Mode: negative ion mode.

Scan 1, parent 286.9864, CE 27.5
148.0167 | 26
192.0063 | 996
193.0097 | 40
207.0297 | 1000 "C10H7O5-"
208.0330 | 51
286.9869 | 117 "C10H7O8S- (precursor)"
What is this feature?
Likely formula C10H8O8S ([M-H]-, ion C10H7O8S-). Likely class: Coumarins and derivatives.

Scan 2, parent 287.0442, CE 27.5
59.0137 | 48 "C2H3O2-"
71.0136 | 15
73.0295 | 16
96.9601 | 715 "HO4S-"
101.0245 | 24
125.0244 | 65 "C6H5O3-"
130.0870 | 23
287.0439 | 1000 "C8H15O9S- (precursor)"
Best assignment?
The ion is C8H15O9S-. Likely class: Organooxygen compounds.

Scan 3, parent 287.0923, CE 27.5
59.0137 | 46 "C2H3O2-"
61.9882 | 23
93.0346 | 31
119.0503 | 26
123.0088 | 197
124.0165 | 1000 "C6H4O3-•"
139.0400 | 987 "C7H7O3-"
140.0433 | 40
147.0451 | 27
151.0029 | 30
152.0113 | 186 "C7H4O4-•"
166.0271 | 181 "C8H6O4-•"
181.0504 | 30
272.0684 | 184
287.0927 | 292 "C16H15O5- (precursor)"
Annotation?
The ion is C16H15O5-.

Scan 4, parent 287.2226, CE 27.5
113.0972 | 19 "C7H13O-"
127.1127 | 20 "C8H15O-"
143.1076 | 7 "C8H15O2-"
157.1227 | 5 "C9H17O2-"
239.2010 | 9
241.2175 | 20 "C15H29O2-"
269.2120 | 22 "C16H29O3-"
285.2059 | 14
287.2224 | 1000 "C16H31O4- (precursor)"
What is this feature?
The ion is C16H31O4-. Likely class: Fatty Acyls.

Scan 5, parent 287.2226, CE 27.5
59.0137 | 29 "C2H3O2-"
61.9882 | 9
96.9604 | 6
113.0973 | 49 "C7H13O-"
125.0973 | 11 "C8H13O-"
127.1129 | 32 "C8H15O-"
143.1077 | 29 "C8H15O2-"
143.8366 | 5
155.1079 | 11 "C9H15O2-"
157.1229 | 7 "C9H17O2-"
171.1023 | 21 "C9H15O3-"
197.9026 | 8
201.1128 | 11 "C10H17O4-"
211.2065 | 6 "C14H27O-"
239.2003 | 6
241.2171 | 15 "C15H29O2-"
251.2011 | 15
255.7653 | 6
257.0394 | 5
267.1963 | 6
269.2121 | 92 "C16H29O3-"
270.2169 | 7
273.1712 | 5
285.2069 | 45
287.2225 | 1000 "C16H31O4- (precursor)"
Best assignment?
The ion is C16H31O4-. Likely class: Fatty Acyls.

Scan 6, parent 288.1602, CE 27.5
59.0137 | 18 "C2H3O2-"
61.9881 | 13
81.0344 | 15
92.0506 | 11
93.0344 | 21 "C6H5O-"
108.0455 | 61 "C6H6NO-"
109.0294 | 53 "C6H5O2-"
134.0247 | 332 "C7H4NO2-"
135.0329 | 91 "C7H5NO2-•"
136.0403 | 400 "C7H6NO2-"
137.0244 | 15
137.0438 | 15
148.0406 | 8
149.0480 | 11
176.0354 | 40 "C9H6NO3-"
288.1602 | 1000 "C17H22NO3- (precursor)"
Identity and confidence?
Likely formula C17H23NO3 ([M-H]-, ion C17H22NO3-).

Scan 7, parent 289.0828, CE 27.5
58.0297 | 193 "C2H4NO-"
66.0977 | 33
70.0296 | 125 "C3H4NO-"
72.0089 | 36
74.0246 | 694 "C2H4NO2-"
98.0246 | 202 "C4H4NO2-"
116.0353 | 200 "C4H6NO3-"
116.0505 | 272 "C8H6N-"
142.0663 | 73 "C10H8N-"
159.0926 | 47 "C10H11N2-"
201.1031 | 59 "C12H13N2O-"
203.0822 | 728 "C11H11N2O2-"
245.0929 | 1000 "C13H13N2O3-"
246.0963 | 62
Identity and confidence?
Likely formula C14H14N2O5 ([M-H]-, ion C14H13N2O5-).
Chance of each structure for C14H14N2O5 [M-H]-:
- Malonyltryptophan, O=C(O)CC(=O)NC(Cc1c[nH]c2ccccc12)C(=O)O (0.16)
- other (0.84)

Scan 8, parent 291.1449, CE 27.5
59.0137 | 1000 "C2H3O2-"
71.0138 | 65 "C3H3O2-"
73.0293 | 24
85.0295 | 69 "C4H5O2-"
101.0244 | 59 "C4H5O3-"
113.0244 | 22
161.0452 | 23
195.0764 | 20
249.1342 | 98 "C11H21O6-"
Annotation?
The ion is C13H23O7-. Likely class: Fatty Acyls.

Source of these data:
Organism listed for the study: Bassia scoparia
Instrument: Q Exactive
Study: Reference metabolome of Bassia scoparia, several tissues, redundant spectra removed
